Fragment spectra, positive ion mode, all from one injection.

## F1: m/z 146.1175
55.0545  4 C4H7+ (C3H9NO2 lost);
55.9347  5;
60.0810  3;
72.0808  3;
72.9372  6;
74.0597  3;
83.0492  3;
84.0806  6 C5H10N+ (C2H6O2 lost);
87.0442  4;
90.9477  8;
100.0240  3;
100.0473  4;
100.0758  9 C5H10NO+ (C2H6O lost);
100.1120  100 C6H14N+ (CH2O2 lost);
101.0596  16 C5H9O2+ (C2H7N lost);
105.0031  4;
118.0649  3;
118.9673  8;
128.0193  14;
128.0706  4;
128.1068  9 C7H14NO+ (H2O lost);
146.1175  59 C7H16NO2+ (precursor)
Interpretation: The ion is C7H16NO2+. Likely class: Carboxylic acids and derivatives. Estimated probability 1.00. Eluted at 4.6 min.

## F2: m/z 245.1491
72.0807  3;
84.0807  48 C5H10N+;
116.0706  12 C5H10NO2+;
124.0755  5 C7H10NO+;
181.1338  8 C10H17N2O+ (CH2O2 + H2O lost);
199.1439  100 C10H19N2O2+ (CH2O2 lost);
217.0633  5;
227.1021  20;
227.1389  5 C11H19N2O3+ (H2O lost);
243.1564  4;
245.1493  86 C11H21N2O4+ (precursor)
Interpretation: Likely formula C11H20N2O4 ([M+H]+, ion C11H21N2O4+). Likely class: Carboxylic acids and derivatives. Estimated probability 0.97. Eluted at 4.6 min.
Structure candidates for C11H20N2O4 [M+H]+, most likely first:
  NCCCCC(C(=O)O)N1CCCC1C(=O)O (in silico) (7%)
  NC(CCCCN1CCCC1C(=O)O)C(=O)O (in silico) (6%)
  not listed (87%)

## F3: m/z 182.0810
91.0542  3 C7H7+ (C2H5NO3 lost);
95.0491  1 C6H7O+ (C3H5NO2 lost);
119.0491  13 C8H7O+ (CH5NO2 lost);
123.0439  29 C7H7O2+ (C2H5NO lost);
136.0757  100 C8H10NO+ (CH2O2 lost);
147.0440  18 C9H7O2+ (H2O + NH3 lost);
154.0498  2;
165.0545  61 C9H9O3+ (NH3 lost);
182.0804  8 C9H12NO3+ (precursor)
Interpretation: Tyrosine, C9H11NO3, [M+H]+, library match (level 2). SMILES NC(Cc1ccc(O)cc1)C(=O)O. Eluted at 4.6 min.

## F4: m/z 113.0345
57.0337  1;
67.0543  1;
69.0335  1;
69.0448  1;
70.0288  29 C3H4NO+ (HNCO lost);
71.0128  1;
71.0492  1;
71.9292  1;
71.9402  1;
72.9370  1;
85.0283  2;
95.0128  1;
95.0239  2 C4H3N2O+ (H2O lost);
95.0490  1;
96.0079  18 C4H2NO2+ (NH3 lost);
113.0345  100 C4H5N2O2+ (precursor)
Interpretation: The ion is C4H5N2O2+. Estimated probability 1.00. Eluted at 4.7 min.

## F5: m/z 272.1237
52.9224  1;
111.0443  4 C6H7O2+;
126.0662  1 C5H8N3O+;
162.1126  2 C7H16NO3+;
168.0764  2 C7H10N3O2+;
212.1030  11 C9H14N3O3+ (C2H4O2 lost);
226.1185  2 C10H16N3O3+ (CH2O2 lost);
242.1133  16 C10H16N3O4+ (CH2O lost);
254.1142  26 C11H16N3O4+ (H2O lost);
254.1383  2;
272.1242  100 C11H18N3O5+ (precursor)
Interpretation: Likely formula C11H17N3O5 ([M+H]+, ion C11H18N3O5+). Estimated probability 0.86. Eluted at 4.5 min.

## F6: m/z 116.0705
55.9346  2;
56.9425  9;
57.9350  1;
70.0652  100 C4H8N+ (CH2O2 lost);
71.0490  1;
72.9371  21;
74.0965  1;
74.9376  7;
74.9410  1;
88.0215  1;
88.0754  3;
90.1087  1;
90.9476  11;
92.9482  5;
93.0541  3;
98.0597  5 C5H8NO+ (H2O lost);
101.0829  1;
108.9579  2;
113.9638  7;
116.0705  35 C5H10NO2+ (precursor)
Interpretation: The ion is C5H10NO2+. Likely class: Carboxylic acids and derivatives. Estimated probability 1.00. Eluted at 4.7 min.
Structure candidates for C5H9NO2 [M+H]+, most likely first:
  Proline, O=C(O)C1CCCN1 (41%)
  not listed (59%)

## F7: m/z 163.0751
50.0145  2;
84.9594  3;
91.0574  5;
115.0535  4 C9H7+ (CH4O2 lost);
117.0697  28 C9H9+ (CH2O2 lost);
135.0070  2;
135.0437  3 C8H7O2+ (C2H4 lost);
135.0802  3 C9H11O+ (CO lost);
137.9518  2;
139.9808  2;
143.8158  2;
145.0647  56 C10H9O+ (H2O lost);
155.0601  2;
163.0751  100 C10H11O2+ (precursor)
Interpretation: Likely formula C10H10O2 ([M+H]+, ion C10H11O2+). Estimated probability 0.95. Eluted at 4.6 min.

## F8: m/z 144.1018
56.0495  3;
60.0446  2;
70.0652  5 C4H8N+ (C3H6O2 lost);
81.0698  3;
84.0808  3;
84.9595  3;
85.0283  6 C4H5O2+ (C3H9N lost);
98.0600  10 C5H8NO+ (C2H6O lost);
98.0964  100 C6H12N+ (CH2O2 lost);
114.9565  2;
116.9721  7;
117.9795  3;
126.0551  5;
127.0386  2;
144.1019  65 C7H14NO2+ (precursor)
Interpretation: The ion is C7H14NO2+. Estimated probability 1.00. Eluted at 4.6 min.

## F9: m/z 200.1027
70.0650  3 C4H8N+;
74.0959  1;
87.0440  2 C4H7O2+;
114.0661  2;
126.0552  1;
138.1025  4 C7H12N3+ (CH2O3 lost);
154.0973  14 C7H12N3O+ (CH2O2 lost);
165.0661  1;
182.0923  50 C8H12N3O2+ (H2O lost);
182.1184  1;
200.1030  100 C8H14N3O3+ (precursor)
Interpretation: Likely formula C8H13N3O3 ([M+H]+, ion C8H14N3O3+). Estimated probability 0.82. Eluted at 4.7 min.
Structure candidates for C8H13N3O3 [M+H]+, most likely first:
  2-(2-hydroxyethylamino)-3-(1H-imidazol-5-yl)propanoic acid, O=C(O)C(Cc1cnc[nH]1)NCCO (6%)
  4-(2-imino-3-methyl-5-oxoimidazolidin-1-yl)butanoic acid, CN1CC(=O)N(CCCC(=O)O)C1=N (4%)
  not listed (90%)

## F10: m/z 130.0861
55.9347  5;
56.0497  8 C3H6N+ (C3H6O2 lost);
56.9651  6;
70.0652  6 C4H8N+ (C2H4O2 lost);
70.9419  8;
72.0808  14 C4H10N+ (C2H2O2 lost);
73.0842  17;
84.0444  91 C4H6NO+ (C2H6O lost);
84.0807  100 C5H10N+ (CH2O2 lost);
86.0059  9;
88.0754  4;
88.9523  6;
88.9903  6;
97.0076  39;
102.0219  15;
107.0008  14;
111.9685  4;
112.0760  6 C6H10NO+ (H2O lost);
120.0237  5;
120.0324  8;
125.0116  6;
130.0861  60 C6H12NO2+ (precursor)
Interpretation: The ion is C6H12NO2+. Likely class: Carboxylic acids and derivatives. Estimated probability 1.00. Eluted at 4.6 min.

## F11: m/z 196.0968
96.0443  11 C5H6NO+;
122.0604  3 C7H8NO+ (C3H6O2 lost);
150.0545  4 C8H8NO2+ (C2H6O lost);
168.0658  12 C8H10NO3+ (C2H4 lost);
178.0718  7;
178.0859  4 C10H12NO2+ (H2O lost);
196.0967  100 C10H14NO3+ (precursor)
Interpretation: The ion is C10H14NO3+. Estimated probability 1.00. Eluted at 4.7 min.

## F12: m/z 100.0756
54.0421  2;
55.0182  3 C3H3O+ (C2H7N lost);
55.0545  8 C4H7+ (CH3NO lost);
56.0498  12 C3H6N+ (C2H4O lost);
57.9352  4;
58.0654  5 C3H8N+ (C2H2O lost);
58.9429  2;
58.9980  5;
69.0698  3;
72.0444  11 C3H6NO+ (C2H4 lost);
72.0808  6 C4H10N+ (CO lost);
75.9453  3;
77.0084  6;
82.0139  3;
82.0290  3;
82.0650  5 C5H8N+ (H2O lost);
83.0854  8;
93.9559  2;
100.0757  100 C5H10NO+ (precursor)
Interpretation: The ion is C5H10NO+. Estimated probability 1.00. Eluted at 4.7 min.

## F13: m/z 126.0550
68.0493  4 C4H6N+ (C2H2O2 lost);
70.0653  9 C4H8N+ (C2O2 lost);
71.9292  5;
80.0495  37 C5H6N+ (CH2O2 lost);
84.0443  39 C4H6NO+ (C2H2O lost);
84.0811  4;
84.9596  38;
89.9399  7;
98.0601  20 C5H8NO+ (CO lost);
102.9481  9;
102.9555  4;
102.9701  11;
107.9504  9;
108.0443  18 C6H6NO+ (H2O lost);
120.9805  5;
126.0550  100 C6H8NO2+ (precursor)
Interpretation: The ion is C6H8NO2+. Estimated probability 0.95. Eluted at 4.7 min.

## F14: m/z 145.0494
53.0389  5 C4H5+ (C2H4O4 lost);
55.0182  4;
57.0338  4;
69.0337  2;
71.0128  3;
71.0492  33 C4H7O+ (C2H2O3 lost);
74.0601  2;
81.0335  8 C5H5O+ (CH2O2 + H2O lost);
83.0129  5 C4H3O2+ (C2H6O2 lost);
84.9597  5;
85.0284  6 C4H5O2+ (C2H4O2 lost);
91.0576  2;
99.0440  100 C5H7O2+ (CH2O2 lost);
99.0998  7;
101.0234  3;
115.0541  4;
116.9661  25;
116.9972  2;
117.0698  16;
121.9654  11;
127.0389  31 C6H7O3+ (H2O lost);
145.0496  29 C6H9O4+ (precursor)
Interpretation: The ion is C6H9O4+. Possibly formed in the source. Estimated probability 1.00. Eluted at 4.6 min.

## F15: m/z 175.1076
55.0545  2 C4H7+;
72.0808  85 C4H10N+;
118.0861  97 C5H12NO2+ (C2H3NO lost);
129.1021  100 C6H13N2O+ (CH2O2 lost);
157.0970  3 C7H13N2O2+ (H2O lost);
175.1072  8 C7H15N2O3+ (precursor)
Interpretation: Gly-Val, C7H14N2O3, [M+H]+, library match (level 2). SMILES CC(C)C(N=C(O)CN)C(=O)O Could also be CC(CC(N)=O)NC(C)C(=O)O. Compound class: Organic acids and derivatives / Carboxylic acids and derivatives. Eluted at 4.6 min.

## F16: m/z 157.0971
55.0545  6 C4H7+;
72.0808  100 C4H10N+ (C3H3NO2 lost);
85.0761  7 C4H9N2+ (C3H4O2 lost);
111.0742  4;
111.0916  5 C6H11N2+ (CH2O2 lost);
116.9663  9;
129.1021  50 C6H13N2O+ (CO lost);
146.8403  4;
151.9600  4;
157.0973  10 C7H13N2O2+ (precursor)
Interpretation: The ion is C7H13N2O2+. Estimated probability 1.00. Eluted at 4.6 min.

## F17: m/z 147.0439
84.0808  4;
86.0599  1;
88.9684  1;
91.0541  13 C7H7+ (C2O2 lost);
103.0542  6 C8H7+ (CO2 lost);
112.0755  2;
119.0491  100 C8H7O+ (CO lost);
125.0711  2;
128.9507  4;
147.0439  37 C9H7O2+ (precursor)
Interpretation: The ion is C9H7O2+. Possibly formed in the source. Estimated probability 1.00. Eluted at 4.6 min.

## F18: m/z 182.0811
91.0540  2 C7H7+ (C2H5NO3 lost);
95.0490  1 C6H7O+ (C3H5NO2 lost);
119.0491  13 C8H7O+ (CH5NO2 lost);
123.0439  30 C7H7O2+ (C2H5NO lost);
136.0757  100 C8H10NO+ (CH2O2 lost);
139.9821  1;
147.0440  17 C9H7O2+ (H2O + NH3 lost);
165.0546  62 C9H9O3+ (NH3 lost);
182.0806  10 C9H12NO3+ (precursor)
Interpretation: [M+H]+ of Tyrosine (C9H11NO3); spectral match. NC(Cc1ccc(O)cc1)C(=O)O. Eluted at 4.7 min.

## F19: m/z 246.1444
72.0808  11 C4H10N+;
83.0602  11 C4H7N2+;
84.0442  14 C4H6NO+;
84.0804  2;
85.0841  2;
95.0601  3;
101.0709  5 C4H9N2O+;
118.0861  22 C5H12NO2+;
130.0861  3;
143.1175  2;
174.1023  32 C10H12N3+ (H8O4 lost);
182.1285  10 C9H16N3O+ (CH2O2 + H2O lost);
183.1126  60 C9H15N2O2+ (CH5NO2 lost);
200.0813  9;
200.1468  5;
202.0975  17;
211.1072  4 C10H15N2O3+ (H2O + NH3 lost);
218.0925  3;
228.0762  7;
228.1341  100 C10H18N3O3+ (H2O lost);
229.1179  50 C10H17N2O4+ (NH3 lost);
246.1450  16 C10H20N3O4+ (precursor)
Interpretation: Likely formula C10H19N3O4 ([M+H]+, ion C10H20N3O4+). Likely class: Carboxylic acids and derivatives. Estimated probability 0.99. Eluted at 4.6 min.
Structure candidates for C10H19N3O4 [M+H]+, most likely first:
  Glutaminyl-Valine, CC(C)C(NC(=O)C(N)CCC(N)=O)C(=O)O (24%)
  not listed (76%)

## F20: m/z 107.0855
53.0389  6 C4H5+ (C4H6 lost);
63.0729  5;
65.0386  8 C5H5+ (C3H6 lost);
68.9520  5;
71.0395  5;
79.0542  52 C6H7+ (C2H4 lost);
88.9526  6;
91.0542  76 C7H7+ (CH4 lost);
95.0491  12;
97.0077  35;
105.0441  5;
105.0697  37;
107.0854  100 C8H11+ (precursor)
Interpretation: The ion is C8H11+. Estimated probability 1.00. Eluted at 4.6 min.
Structure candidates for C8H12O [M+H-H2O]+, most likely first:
  2,5-dimethylcyclohexa-2,4-dien-1-ol, CC1=CC=C(C)C(O)C1 (7%)
  1,5-dimethylcyclohexa-2,4-dien-1-ol, CC1=CC=CC(C)(O)C1 (6%)
  1,4-dimethylcyclohexa-2,4-dien-1-ol, CC1=CCC(C)(O)C=C1 (5%)
  not listed (82%)

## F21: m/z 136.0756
91.0542  100 C7H7+ (CH3NO lost);
107.0493  3;
109.0648  3;
118.0651  5 C8H8N+ (H2O lost);
119.0491  65 C8H7O+ (NH3 lost);
136.0757  100 C8H10NO+ (precursor)
Interpretation: The ion is C8H10NO+. Possibly formed in the source. Estimated probability 1.00. Eluted at 4.6 min.

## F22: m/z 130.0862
55.9347  5;
56.0498  8 C3H6N+ (C3H6O2 lost);
58.0653  5 C3H8N+ (C3H4O2 lost);
70.0651  5 C4H8N+ (C2H4O2 lost);
70.9419  12;
72.0808  10 C4H10N+ (C2H2O2 lost);
73.0842  8;
84.0444  94 C4H6NO+ (C2H6O lost);
84.0808  100 C5H10N+ (CH2O2 lost);
86.0059  7;
88.9526  5;
88.9901  7;
97.0077  38;
102.0219  12;
102.0914  7 C5H12NO+ (CO lost);
107.0007  16;
111.9681  7;
120.0235  10;
120.0325  9;
125.0117  5;
125.9611  4;
130.0863  71 C6H12NO2+ (precursor)
Interpretation: The ion is C6H12NO2+. Likely class: Carboxylic acids and derivatives. Possibly formed in the source. Estimated probability 1.00. Eluted at 4.7 min.

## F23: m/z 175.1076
55.0546  2 C4H7+;
72.0808  77 C4H10N+;
88.0217  1;
118.0862  86 C5H12NO2+ (C2H3NO lost);
121.8366  1;
129.1022  100 C6H13N2O+ (CH2O2 lost);
157.0975  2 C7H13N2O2+ (H2O lost);
175.1072  8 C7H15N2O3+ (precursor)
Interpretation: Neutral formula C7H14N2O3 ([M+H]+); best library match Gly-Val, SMILES CC(C)C(N=C(O)CN)C(=O)O. The isomer CC(CC(N)=O)NC(C)C(=O)O fits about as well. Eluted at 4.7 min.

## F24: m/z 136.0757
55.9347  2;
65.0387  1;
91.0542  99 C7H7+ (CH3NO lost);
107.0490  3;
109.0648  2;
118.0650  5 C8H8N+ (H2O lost);
119.0491  69 C8H7O+ (NH3 lost);
136.0757  100 C8H10NO+ (precursor)
Interpretation: The ion is C8H10NO+. Possibly formed in the source. Estimated probability 1.00. Eluted at 4.7 min.

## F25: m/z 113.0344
57.0338  1;
67.0545  1;
69.0336  1;
70.0288  30 C3H4NO+ (HNCO lost);
70.0652  1;
71.0128  2 C3H3O2+ (CH2N2 lost);
71.9293  1;
72.9371  1;
85.0284  3;
95.0129  1;
95.0240  2 C4H3N2O+ (H2O lost);
96.0079  18 C4H2NO2+ (NH3 lost);
113.0344  100 C4H5N2O2+ (precursor)
Interpretation: The ion is C4H5N2O2+. Estimated probability 1.00. Eluted at 4.6 min.

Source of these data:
Species: Homo sapiens
Treatment: vegan diet
Extract: wet
Material: stool
Method: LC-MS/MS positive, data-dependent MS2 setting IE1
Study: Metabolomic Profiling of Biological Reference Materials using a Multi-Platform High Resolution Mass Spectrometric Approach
